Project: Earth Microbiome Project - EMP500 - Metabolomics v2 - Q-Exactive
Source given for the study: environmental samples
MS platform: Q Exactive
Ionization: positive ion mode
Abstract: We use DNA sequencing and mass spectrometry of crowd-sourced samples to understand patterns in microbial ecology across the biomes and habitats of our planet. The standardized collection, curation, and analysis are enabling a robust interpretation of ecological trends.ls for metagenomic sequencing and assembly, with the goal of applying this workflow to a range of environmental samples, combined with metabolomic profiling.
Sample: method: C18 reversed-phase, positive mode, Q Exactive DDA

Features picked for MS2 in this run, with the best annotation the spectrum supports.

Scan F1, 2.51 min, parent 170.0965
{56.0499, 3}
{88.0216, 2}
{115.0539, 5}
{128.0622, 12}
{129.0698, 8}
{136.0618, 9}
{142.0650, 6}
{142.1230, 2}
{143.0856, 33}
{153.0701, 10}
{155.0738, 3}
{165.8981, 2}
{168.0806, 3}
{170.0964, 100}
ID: The ion is C12H12N+. (p = 1.00).
Fragment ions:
56.0499 C3H6N+ (C9H6 lost)
115.0539 C9H7+ (C3H5N lost)
128.0622 C10H8+•
129.0698 C10H9+ (C2H3N lost)
142.0650 C10H8N+ (C2H4 lost)
143.0856 C11H11+ (HCN lost)
153.0701 C12H9+ (NH3 lost)
170.0964 C12H12N+ precursor

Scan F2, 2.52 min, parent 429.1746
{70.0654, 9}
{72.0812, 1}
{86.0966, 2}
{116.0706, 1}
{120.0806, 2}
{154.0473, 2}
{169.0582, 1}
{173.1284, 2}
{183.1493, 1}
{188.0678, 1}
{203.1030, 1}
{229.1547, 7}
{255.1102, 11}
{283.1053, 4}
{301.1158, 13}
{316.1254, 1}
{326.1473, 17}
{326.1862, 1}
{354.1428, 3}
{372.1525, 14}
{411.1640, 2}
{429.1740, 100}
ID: Ion C19H26N4NaO6+, likely [M+Na]+ of C19H26N4O6; structure open. (p = 0.97).
Chance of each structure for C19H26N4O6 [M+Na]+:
16% CC(=O)NC(C)C(=O)NC(Cc1ccccc1)C(=O)NC(C)C(=O)NCC(=O)O (in silico)
84% none of these
Fragment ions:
70.0654 C4H8N+
72.0812 C4H10N+
86.0966 C5H12N+
116.0706 C5H10NO2+
120.0806 C8H10N+
154.0473 C5H9NNaO3+
169.0582 C5H10N2NaO3+
173.1284 C8H17N2O2+
183.1493 C10H19N2O+
188.0678 C9H11NNaO2+
203.1030 C8H15N2O4+
229.1547 C11H21N2O3+
255.1102 C13H16N2NaO2+ (C6H10N2O4 lost)
283.1053 C14H16N2NaO3+ (C5H10N2O3 lost)
301.1158 C14H18N2NaO4+ (C5H8N2O2 lost)
326.1473 C16H21N3NaO3+ (C3H5NO3 lost)
354.1428 C17H21N3NaO4+ (C2H5NO2 lost)
372.1525 C17H23N3NaO5+ (C2H3NO lost)
411.1640 C19H24N4NaO5+ (H2O lost)
429.1740 C19H26N4NaO6+ precursor

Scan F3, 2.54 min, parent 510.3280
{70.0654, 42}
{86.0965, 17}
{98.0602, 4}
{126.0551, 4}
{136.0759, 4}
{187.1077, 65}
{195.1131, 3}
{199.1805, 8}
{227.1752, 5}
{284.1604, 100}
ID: Ion C25H44N5O6+, likely [M+H]+ of C25H43N5O6; structure open. Class: Polypeptides. (p = 0.98).
Chance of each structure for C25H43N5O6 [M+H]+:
4% CCC(C)C(N)C(=O)NC(C(=O)N1CCCC1C(=O)N1CCCC1C(=O)NC(C)C(=O)O)C(C)CC (in silico)
4% CC(C)CC(N)C(=O)NC(CC(C)C)C(=O)N1CCCC1C(=O)N1CCCC1C(=O)NC(C)C(=O)O (in silico)
4% CCC(C)C(NC(=O)C(N)CC(C)C)C(=O)N1CCCC1C(=O)N1CCCC1C(=O)NC(C)C(=O)O (in silico)
88% none of these
Fragment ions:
70.0654 C4H8N+
86.0965 C5H12N+
98.0602 C5H8NO+
136.0759 C8H10NO+
187.1077 C8H15N2O3+
199.1805 C11H23N2O+
227.1752 C12H23N2O2+
284.1604 C13H22N3O4+

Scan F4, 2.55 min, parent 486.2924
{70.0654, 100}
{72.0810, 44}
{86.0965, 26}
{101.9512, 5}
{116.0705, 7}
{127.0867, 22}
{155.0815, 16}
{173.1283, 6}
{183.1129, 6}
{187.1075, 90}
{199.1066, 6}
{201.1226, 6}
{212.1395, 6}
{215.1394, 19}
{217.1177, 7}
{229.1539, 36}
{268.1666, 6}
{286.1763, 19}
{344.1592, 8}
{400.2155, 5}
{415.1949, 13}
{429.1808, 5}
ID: Ion C22H40N5O7+, likely [M+H]+ of C22H39N5O7; structure open. (p = 0.92).
Fragment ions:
70.0654 C4H8N+
72.0810 C4H10N+
86.0965 C5H12N+
116.0705 C5H10NO2+
127.0867 C6H11N2O+
155.0815 C7H11N2O2+
173.1283 C8H17N2O2+
183.1129 C9H15N2O2+
187.1075 C8H15N2O3+
201.1226 C9H17N2O3+
212.1395 C10H18N3O2+
215.1394 C10H19N2O3+
217.1177 C9H17N2O4+
229.1539 C11H21N2O3+
286.1763 C13H24N3O4+

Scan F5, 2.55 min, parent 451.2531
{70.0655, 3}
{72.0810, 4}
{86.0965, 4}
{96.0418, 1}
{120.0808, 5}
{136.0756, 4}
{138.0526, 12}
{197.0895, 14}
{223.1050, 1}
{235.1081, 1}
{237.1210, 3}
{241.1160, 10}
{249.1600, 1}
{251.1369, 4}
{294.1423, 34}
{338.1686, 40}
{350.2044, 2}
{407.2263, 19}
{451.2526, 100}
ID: Ion C20H36N4NaO6+, likely [M+Na]+ of C20H36N4O6; structure open. (p = 0.99).
Chance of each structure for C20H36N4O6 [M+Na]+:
6% CCC(C)C(NC(=O)C1CCCN1C(=O)C(NC(=O)C(N)C(C)O)C(C)C)C(=O)O (in silico)
6% CC(C)CC(NC(=O)C1CCCN1C(=O)C(NC(=O)C(N)C(C)O)C(C)C)C(=O)O (in silico)
88% none of these
Fragment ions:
70.0655 C4H8N+
72.0810 C4H10N+
86.0965 C5H12N+
120.0808 C8H10N+
136.0756 C8H10NO+
138.0526 C5H9NNaO2+
197.0895 C7H14N2NaO3+
237.1210 C10H18N2NaO3+
241.1160 C9H18N2NaO4+
251.1369 C11H20N2NaO3+
294.1423 C12H21N3NaO4+ (C8H15NO2 lost)
338.1686 C14H25N3NaO5+ (C6H11NO lost)
350.2044 C16H29N3NaO4+ (C4H7NO2 lost)
407.2263 C18H32N4NaO5+ (C2H4O lost)
451.2526 C20H36N4NaO6+ precursor

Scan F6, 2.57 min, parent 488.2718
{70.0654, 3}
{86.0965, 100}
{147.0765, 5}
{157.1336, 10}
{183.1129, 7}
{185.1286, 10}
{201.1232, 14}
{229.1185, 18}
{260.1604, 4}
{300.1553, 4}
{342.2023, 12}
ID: Ion C21H38N5O8+, likely [M+H]+ of C21H37N5O8; structure open. (p = 0.98).
Fragment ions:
86.0965 C5H12N+
147.0765 C5H11N2O3+
157.1336 C8H17N2O+
183.1129 C9H15N2O2+
185.1286 C9H17N2O2+
201.1232 C9H17N2O3+
229.1185 C10H17N2O4+
260.1604 C11H22N3O4+
300.1553 C13H22N3O5+ (C8H16N2O3 lost)
342.2023 C16H28N3O5+ (C5H10N2O3 lost)

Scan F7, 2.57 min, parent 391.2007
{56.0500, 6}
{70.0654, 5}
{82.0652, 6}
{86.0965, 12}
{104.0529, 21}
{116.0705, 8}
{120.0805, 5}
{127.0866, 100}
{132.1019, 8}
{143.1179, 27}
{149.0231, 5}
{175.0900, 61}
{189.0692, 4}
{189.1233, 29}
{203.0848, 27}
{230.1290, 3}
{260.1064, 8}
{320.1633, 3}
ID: Ion C16H31N4O5S+, likely [M+H]+ of C16H30N4O5S; structure open. Class: Polypeptides. (p = 0.99).
Fragment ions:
56.0500 C3H6N+
70.0654 C4H8N+
82.0652 C5H8N+
86.0965 C5H12N+
104.0529 C4H10NS+
116.0705 C5H10NO2+
120.0805 C8H10N+
127.0866 C6H11N2O+
132.1019 C6H14NO2+
143.1179 C7H15N2O+
149.0231 C8H5O3+
175.0900 C7H15N2OS+
189.1233 C8H17N2O3+
260.1064 C10H18N3O3S+ (C6H13NO2 lost)

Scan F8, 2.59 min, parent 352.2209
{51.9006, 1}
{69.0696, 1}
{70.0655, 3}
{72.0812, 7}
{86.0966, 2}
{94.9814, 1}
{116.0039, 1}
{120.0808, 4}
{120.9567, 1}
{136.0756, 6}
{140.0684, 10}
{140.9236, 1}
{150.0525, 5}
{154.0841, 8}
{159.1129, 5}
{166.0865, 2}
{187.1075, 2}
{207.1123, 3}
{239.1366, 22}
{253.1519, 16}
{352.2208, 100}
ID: Ion C16H31N3NaO4+, likely [M+Na]+ of C16H31N3O4; structure open. (p = 0.96).
Fragment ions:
69.0696 C5H9+
70.0655 C4H8N+
72.0812 C4H10N+
86.0966 C5H12N+
120.0808 C8H10N+
136.0756 C8H10NO+
140.0684 C5H11NNaO2+
150.0525 C6H9NNaO2+
154.0841 C6H13NNaO2+ (C10H18N2O2 lost)
159.1129 C7H15N2O2+ (C9H16NNaO2 lost)
166.0865 C9H12NO2+ (C7H19N2NaO2 lost)
187.1075 C8H15N2O3+ (C8H16NNaO lost)
239.1366 C10H20N2NaO3+ (C6H11NO lost)
253.1519 C11H22N2NaO3+ (C5H9NO lost)
352.2208 C16H31N3NaO4+ precursor

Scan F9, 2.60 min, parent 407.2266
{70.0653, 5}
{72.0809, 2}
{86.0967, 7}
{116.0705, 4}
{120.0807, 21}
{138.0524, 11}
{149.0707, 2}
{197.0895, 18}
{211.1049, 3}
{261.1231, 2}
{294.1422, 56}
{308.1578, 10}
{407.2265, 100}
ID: Ion C18H32N4NaO5+, likely [M+Na]+ of C18H32N4O5; structure open. (p = 0.94).
Fragment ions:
70.0653 C4H8N+
86.0967 C5H12N+
116.0705 C5H10NO2+
120.0807 C8H10N+
138.0524 C5H9NNaO2+
197.0895 C7H14N2NaO3+
211.1049 C8H16N2NaO3+ (C10H16N2O2 lost)
294.1422 C12H21N3NaO4+ (C6H11NO lost)
308.1578 C13H23N3NaO4+ (C5H9NO lost)
407.2265 C18H32N4NaO5+ precursor

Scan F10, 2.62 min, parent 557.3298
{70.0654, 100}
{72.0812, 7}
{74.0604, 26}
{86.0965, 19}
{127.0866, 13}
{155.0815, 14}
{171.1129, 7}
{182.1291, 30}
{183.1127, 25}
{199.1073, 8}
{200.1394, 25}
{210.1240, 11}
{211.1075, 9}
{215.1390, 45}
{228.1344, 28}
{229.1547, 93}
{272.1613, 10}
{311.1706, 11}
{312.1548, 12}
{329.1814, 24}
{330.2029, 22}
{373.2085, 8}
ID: Ion C25H45N6O8+, likely [M+H]+ of C25H44N6O8; structure open. (p = 0.97).
Fragment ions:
70.0654 C4H8N+
72.0812 C4H10N+
74.0604 C3H8NO+
86.0965 C5H12N+
127.0866 C6H11N2O+
155.0815 C7H11N2O2+
171.1129 C8H15N2O2+
182.1291 C9H16N3O+
183.1127 C9H15N2O2+
199.1073 C9H15N2O3+
200.1394 C9H18N3O2+
210.1240 C10H16N3O2+
211.1075 C10H15N2O3+
215.1390 C10H19N2O3+
228.1344 C10H18N3O3+
229.1547 C11H21N2O3+
272.1613 C12H22N3O4+
312.1548 C14H22N3O5+
329.1814 C14H25N4O5+
330.2029 C15H28N3O5+
373.2085 C16H29N4O6+ (C9H16N2O2 lost)

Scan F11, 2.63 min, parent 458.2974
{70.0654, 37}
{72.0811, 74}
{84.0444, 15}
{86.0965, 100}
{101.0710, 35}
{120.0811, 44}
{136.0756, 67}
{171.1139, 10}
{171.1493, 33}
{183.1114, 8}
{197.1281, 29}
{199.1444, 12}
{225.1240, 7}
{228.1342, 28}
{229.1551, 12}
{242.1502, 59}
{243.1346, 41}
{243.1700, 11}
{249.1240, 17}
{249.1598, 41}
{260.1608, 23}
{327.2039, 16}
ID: Ion C21H40N5O6+, likely [M+H]+ of C21H39N5O6; structure open. (p = 0.95).
Fragment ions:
70.0654 C4H8N+
72.0811 C4H10N+
84.0444 C4H6NO+
86.0965 C5H12N+
101.0710 C4H9N2O+
120.0811 C8H10N+
136.0756 C8H10NO+
171.1493 C9H19N2O+
197.1281 C10H17N2O2+
199.1444 C10H19N2O2+
225.1240 C11H17N2O3+
228.1342 C10H18N3O3+
229.1551 C11H21N2O3+
242.1502 C11H20N3O3+
243.1346 C11H19N2O4+
243.1700 C12H23N2O3+
249.1240 C13H17N2O3+
249.1598 C14H21N2O2+
260.1608 C11H22N3O4+ (C10H18N2O2 lost)

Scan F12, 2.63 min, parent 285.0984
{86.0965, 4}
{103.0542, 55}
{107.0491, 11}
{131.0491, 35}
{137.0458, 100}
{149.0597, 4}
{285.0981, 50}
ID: Ion C14H13N4O3+, likely [M+H]+ of C14H12N4O3; structure open. (p = 0.98).
Fragment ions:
103.0542 C8H7+ (C6H6N4O3 lost)
107.0491 C7H7O+ (C7H6N4O2 lost)
131.0491 C9H7O+ (C5H6N4O2 lost)
137.0458 C5H5N4O+ (C9H8O2 lost)
149.0597 C9H9O2+ (C5H4N4O lost)
285.0981 C14H13N4O3+ precursor

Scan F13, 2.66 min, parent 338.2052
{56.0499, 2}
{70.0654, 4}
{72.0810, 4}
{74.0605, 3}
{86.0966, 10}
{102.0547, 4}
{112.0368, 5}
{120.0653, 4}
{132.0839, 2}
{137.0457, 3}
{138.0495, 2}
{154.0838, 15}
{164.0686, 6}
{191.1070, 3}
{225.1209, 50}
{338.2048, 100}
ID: Ion C15H29N3NaO4+, likely [M+Na]+ of C15H29N3O4; structure open. (p = 0.94).
Fragment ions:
56.0499 C3H6N+
70.0654 C4H8N+
72.0810 C4H10N+
74.0605 C3H8NO+
86.0966 C5H12N+
102.0547 C4H8NO2+
112.0368 C3H7NNaO2+
120.0653 C4H10NO3+
154.0838 C6H13NNaO2+ (C9H16N2O2 lost)
164.0686 C7H11NNaO2+ (C8H18N2O2 lost)
191.1070 C12H15O2+ (C3H14N3NaO2 lost)
225.1209 C9H18N2NaO3+ (C6H11NO lost)
338.2048 C15H29N3NaO4+ precursor

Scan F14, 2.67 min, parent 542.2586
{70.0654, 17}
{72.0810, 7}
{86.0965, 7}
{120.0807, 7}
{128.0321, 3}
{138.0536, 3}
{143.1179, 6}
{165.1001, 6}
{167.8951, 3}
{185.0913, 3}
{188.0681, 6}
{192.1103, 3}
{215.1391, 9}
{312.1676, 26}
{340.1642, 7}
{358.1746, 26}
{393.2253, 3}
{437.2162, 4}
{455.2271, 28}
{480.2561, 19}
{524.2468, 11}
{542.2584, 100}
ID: Ion C25H37N5NaO7+, likely [M+Na]+ of C25H37N5O7; structure open. Class: Polypeptides. (p = 0.98).
Fragment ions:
70.0654 C4H8N+
72.0810 C4H10N+
86.0965 C5H12N+
120.0807 C8H10N+
128.0321 C3H7NNaO3+
138.0536 C5H6N4O+•
143.1179 C7H15N2O+
165.1001 C7H14N2NaO+
185.0913 C8H13N2O3+
188.0681 C9H11NNaO2+
192.1103 C8H15N3NaO+
215.1391 C10H19N2O3+
340.1642 C17H23N3NaO3+
358.1746 C17H25N3NaO4+ (C8H12N2O3 lost)
437.2162 C22H30N4NaO4+ (C3H7NO3 lost)
455.2271 C22H32N4NaO5+ (C3H5NO2 lost)
524.2468 C25H35N5NaO6+ (H2O lost)
542.2584 C25H37N5NaO7+ precursor

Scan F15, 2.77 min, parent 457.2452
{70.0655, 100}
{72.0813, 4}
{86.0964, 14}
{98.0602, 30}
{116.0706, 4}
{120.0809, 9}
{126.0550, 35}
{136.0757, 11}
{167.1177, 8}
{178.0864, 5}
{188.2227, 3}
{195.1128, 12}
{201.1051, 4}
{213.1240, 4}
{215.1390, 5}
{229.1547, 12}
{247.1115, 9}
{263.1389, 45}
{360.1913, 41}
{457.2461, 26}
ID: Ion C24H33N4O5+, likely [M+H]+ of C24H32N4O5; structure open. (p = 0.98).
Chance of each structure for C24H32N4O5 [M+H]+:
22% O=C(O)C(Cc1ccccc1)NC(=O)C1CCCN1C(=O)C1CCCN1C(=O)C1CCCN1 (in silico)
78% none of these
Fragment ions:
70.0655 C4H8N+
86.0964 C5H12N+
98.0602 C5H8NO+
116.0706 C5H10NO2+
120.0809 C8H10N+
126.0550 C6H8NO2+
136.0757 C8H10NO+
167.1177 C9H15N2O+
178.0864 C10H12NO2+
195.1128 C10H15N2O2+
215.1390 C10H19N2O3+
229.1547 C11H21N2O3+
247.1115 C18H15O+
263.1389 C14H19N2O3+ (C10H14N2O2 lost)
360.1913 C19H26N3O4+ (C5H7NO lost)
457.2461 C24H33N4O5+ precursor

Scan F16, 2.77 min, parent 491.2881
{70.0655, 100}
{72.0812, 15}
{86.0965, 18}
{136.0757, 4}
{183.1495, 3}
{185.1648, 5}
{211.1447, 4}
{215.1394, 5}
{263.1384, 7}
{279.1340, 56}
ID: Ion C25H39N4O6+, likely [M+H]+ of C25H38N4O6; structure open. (p = 0.98).
Chance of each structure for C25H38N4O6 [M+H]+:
8% CCC(C)C(N)C(=O)NC(C(=O)N1CCCC1C(=O)NC(Cc1ccc(O)cc1)C(=O)O)C(C)C (in silico)
3% CCC(C)C(NC(=O)C(N)C(C)C)C(=O)N1CCCC1C(=O)NC(Cc1ccc(O)cc1)C(=O)O (in silico)
89% none of these
Fragment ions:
70.0655 C4H8N+
72.0812 C4H10N+
86.0965 C5H12N+
185.1648 C10H21N2O+
215.1394 C10H19N2O3+
263.1384 C14H19N2O3+
279.1340 C14H19N2O4+

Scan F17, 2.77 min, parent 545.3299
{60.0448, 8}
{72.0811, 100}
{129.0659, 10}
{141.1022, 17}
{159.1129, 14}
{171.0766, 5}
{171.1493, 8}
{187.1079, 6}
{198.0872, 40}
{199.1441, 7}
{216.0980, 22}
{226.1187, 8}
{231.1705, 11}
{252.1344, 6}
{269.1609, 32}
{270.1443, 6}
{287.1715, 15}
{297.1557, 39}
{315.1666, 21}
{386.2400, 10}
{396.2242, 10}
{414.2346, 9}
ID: Ion C24H45N6O8+, likely [M+H]+ of C24H44N6O8; structure open. (p = 0.97).
Fragment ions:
60.0448 C2H6NO+
72.0811 C4H10N+
129.0659 C5H9N2O2+
141.1022 C7H13N2O+
159.1129 C7H15N2O2+
171.0766 C7H11N2O3+
171.1493 C9H19N2O+
187.1079 C8H15N2O3+
198.0872 C8H12N3O3+
199.1441 C10H19N2O2+
216.0980 C8H14N3O4+
226.1187 C10H16N3O3+
231.1705 C11H23N2O3+
252.1344 C12H18N3O3+
269.1609 C12H21N4O3+
270.1443 C12H20N3O4+
287.1715 C12H23N4O4+
297.1557 C13H21N4O4+
315.1666 C13H23N4O5+
386.2400 C17H32N5O5+ (C7H13NO3 lost)
396.2242 C18H30N5O5+ (C6H15NO3 lost)
414.2346 C18H32N5O6+ (C6H13NO2 lost)

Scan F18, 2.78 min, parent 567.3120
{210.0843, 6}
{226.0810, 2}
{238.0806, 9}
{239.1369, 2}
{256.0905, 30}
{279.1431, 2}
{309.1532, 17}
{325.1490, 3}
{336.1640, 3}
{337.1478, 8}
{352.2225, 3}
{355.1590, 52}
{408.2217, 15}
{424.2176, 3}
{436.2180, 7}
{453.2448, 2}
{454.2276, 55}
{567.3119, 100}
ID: Ion C24H44N6NaO8+, likely [M+Na]+ of C24H44N6O8; structure open. This ion alone may not settle the call. (p = 0.91).
Fragment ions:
238.0806 C8H13N3NaO4+
239.1369 C10H20N2NaO3+
256.0905 C8H15N3NaO5+
309.1532 C12H22N4NaO4+
325.1490 C12H22N4NaO5+
352.2225 C18H30N3O4+
355.1590 C13H24N4NaO6+
408.2217 C17H31N5NaO5+ (C7H13NO3 lost)
454.2276 C18H33N5NaO7+ (C6H11NO lost)
567.3119 C24H44N6NaO8+ precursor

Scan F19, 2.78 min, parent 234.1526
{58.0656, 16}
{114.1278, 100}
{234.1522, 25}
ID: Ion C11H24NO2S+, likely [M+H]+ of C11H23NO2S; structure open. Class: Carboxylic acids and derivatives. (p = 0.94).
Fragment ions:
58.0656 C3H8N+ (C8H16O2S lost)
114.1278 C7H16N+ (C4H8O2S lost)
234.1522 C11H24NO2S+ precursor

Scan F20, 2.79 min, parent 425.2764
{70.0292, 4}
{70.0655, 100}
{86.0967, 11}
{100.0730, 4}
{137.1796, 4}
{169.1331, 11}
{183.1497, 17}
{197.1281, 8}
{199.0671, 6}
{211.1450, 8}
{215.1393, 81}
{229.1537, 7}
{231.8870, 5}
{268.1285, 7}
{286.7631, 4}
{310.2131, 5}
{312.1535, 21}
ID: Ion C21H37N4O5+, likely [M+H]+ of C21H36N4O5; structure open. (p = 0.94).
Chance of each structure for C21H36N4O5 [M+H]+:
12% CCC(C)C(N)C(=O)N1CCCC1C(=O)N1CCCC1C(=O)NC(C(=O)O)C(C)C (in silico)
6% CC(C)CC(N)C(=O)N1CCCC1C(=O)N1CCCC1C(=O)NC(C(=O)O)C(C)C (in silico)
82% none of these
Fragment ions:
70.0292 C3H4NO+
70.0655 C4H8N+
86.0967 C5H12N+
169.1331 C9H17N2O+
183.1497 C10H19N2O+
197.1281 C10H17N2O2+
211.1450 C11H19N2O2+
215.1393 C10H19N2O3+
229.1537 C11H21N2O3+ (C10H16N2O2 lost)
268.1285 C12H18N3O4+ (C9H19NO lost)
310.2131 C16H28N3O3+ (C5H9NO2 lost)

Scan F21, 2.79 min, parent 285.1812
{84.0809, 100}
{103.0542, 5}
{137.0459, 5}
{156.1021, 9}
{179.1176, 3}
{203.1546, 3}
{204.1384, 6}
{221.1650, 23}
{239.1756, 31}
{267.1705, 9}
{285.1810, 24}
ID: Ion C14H25N2O4+, likely [M+H]+ of C14H24N2O4; structure open. (p = 0.71).
Fragment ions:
84.0809 C5H10N+
103.0542 C8H7+ (C6H18N2O4 lost)
156.1021 C8H14NO2+ (C6H11NO2 lost)
204.1384 C13H18NO+ (CH7NO3 lost)
221.1650 C13H21N2O+ (CH2O2 + H2O lost)
239.1756 C13H23N2O2+ (CH2O2 lost)
267.1705 C14H23N2O3+ (H2O lost)
285.1810 C14H25N2O4+ precursor

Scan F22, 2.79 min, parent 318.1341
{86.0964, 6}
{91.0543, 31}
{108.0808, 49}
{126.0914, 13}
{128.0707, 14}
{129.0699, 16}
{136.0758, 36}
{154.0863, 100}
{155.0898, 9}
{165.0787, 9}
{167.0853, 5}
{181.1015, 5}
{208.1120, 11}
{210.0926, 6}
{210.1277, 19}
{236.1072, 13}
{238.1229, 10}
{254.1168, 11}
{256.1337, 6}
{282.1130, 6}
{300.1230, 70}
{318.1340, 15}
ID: Ion C17H20NO5+, likely [M+H]+ of C17H19NO5; structure open. (p = 0.95).
Fragment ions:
86.0964 C5H12N+
91.0543 C7H7+
108.0808 C7H10N+
126.0914 C7H12NO+ (C10H8O4 lost)
128.0707 C6H10NO2+ (C11H10O3 lost)
129.0699 C10H9+ (C7H11NO5 lost)
136.0758 C8H10NO+ (C9H10O4 lost)
154.0863 C8H12NO2+ (C9H8O3 lost)
167.0853 C13H11+ (C4H9NO5 lost)
181.1015 C14H13+ (C3H7NO5 lost)
208.1120 C15H14N+ (C2H6O5 lost)
210.1277 C15H16N+ (C2H4O5 lost)
236.1072 C16H14NO+ (CH6O4 lost)
238.1229 C16H16NO+ (CH4O4 lost)
254.1168 C16H16NO2+ (CH2O2 + H2O lost)
256.1337 C16H18NO2+ (CH2O3 lost)
282.1130 C17H16NO3+ (2 H2O lost)
300.1230 C17H18NO4+ (H2O lost)
318.1340 C17H20NO5+ precursor

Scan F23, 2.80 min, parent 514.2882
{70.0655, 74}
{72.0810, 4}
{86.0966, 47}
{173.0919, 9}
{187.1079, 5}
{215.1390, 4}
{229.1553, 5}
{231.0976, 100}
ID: The ion is C23H40N5O8+. Class: Polypeptides. (p = 1.00).
Fragment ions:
70.0655 C4H8N+
72.0810 C4H10N+
86.0966 C5H12N+
173.0919 C7H13N2O3+
187.1079 C8H15N2O3+
229.1553 C11H21N2O3+
231.0976 C9H15N2O5+

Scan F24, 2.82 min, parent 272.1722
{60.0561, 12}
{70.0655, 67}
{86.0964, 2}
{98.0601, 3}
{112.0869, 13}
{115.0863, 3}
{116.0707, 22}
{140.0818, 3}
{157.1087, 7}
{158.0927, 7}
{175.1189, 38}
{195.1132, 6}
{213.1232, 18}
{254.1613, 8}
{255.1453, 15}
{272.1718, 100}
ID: Ion C11H22N5O3+, likely [M+H]+ of C11H21N5O3; structure open. (p = 0.97).
Chance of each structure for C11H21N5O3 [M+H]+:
30% NC(N)=NCCCC(N)C(=O)N1CCCC1C(=O)O
7% Prolylarginine, N=C(N)NCCCC(NC(=O)C1CCCN1)C(=O)O
63% none of these
Fragment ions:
70.0655 C4H8N+
98.0601 C5H8NO+ (C6H14N4O2 lost)
112.0869 C5H10N3+ (C6H12N2O3 lost)
115.0863 C5H11N2O+ (C6H11N3O2 lost)
116.0707 C5H10NO2+ (C6H12N4O lost)
157.1087 C6H13N4O+ (C5H9NO2 lost)
158.0927 C6H12N3O2+ (C5H10N2O lost)
175.1189 C6H15N4O2+ (C5H7NO lost)
195.1132 C10H15N2O2+ (CH7N3O lost)
213.1232 C10H17N2O3+ (CH5N3 lost)
254.1613 C11H20N5O2+ (H2O lost)
255.1453 C11H19N4O3+ (NH3 lost)
272.1718 C11H22N5O3+ precursor

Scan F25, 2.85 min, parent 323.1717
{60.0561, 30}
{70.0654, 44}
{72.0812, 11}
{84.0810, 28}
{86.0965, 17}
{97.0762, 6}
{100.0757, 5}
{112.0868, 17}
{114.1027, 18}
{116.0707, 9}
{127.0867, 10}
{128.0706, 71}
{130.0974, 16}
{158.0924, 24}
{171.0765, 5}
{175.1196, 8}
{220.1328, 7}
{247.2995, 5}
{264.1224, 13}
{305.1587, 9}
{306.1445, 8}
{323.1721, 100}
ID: Ion C15H23N4O4+, likely [M+H]+ of C15H22N4O4; structure open. (p = 0.81).
Chance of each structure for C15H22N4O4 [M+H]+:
14% Monamidocin, NC(N)=NCCCC(O)C(=O)NC(Cc1ccccc1)C(=O)O
86% none of these
Fragment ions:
70.0654 C4H8N+
72.0812 C4H10N+
84.0810 C5H10N+
86.0965 C5H12N+
97.0762 C5H9N2+
100.0757 C5H10NO+
112.0868 C5H10N3+
114.1027 C5H12N3+
116.0707 C5H10NO2+
127.0867 C6H11N2O+ (C9H12N2O3 lost)
128.0706 C6H10NO2+ (C9H13N3O2 lost)
130.0974 C5H12N3O+ (C10H11NO3 lost)
158.0924 C6H12N3O2+ (C9H11NO2 lost)
171.0765 C7H11N2O3+ (C8H12N2O lost)
175.1196 C6H15N4O2+ (C9H8O2 lost)
220.1328 C13H18NO2+ (C2H5N3O2 lost)
264.1224 C14H18NO4+ (CH5N3 lost)
306.1445 C15H20N3O4+ (NH3 lost)
323.1721 C15H23N4O4+ precursor
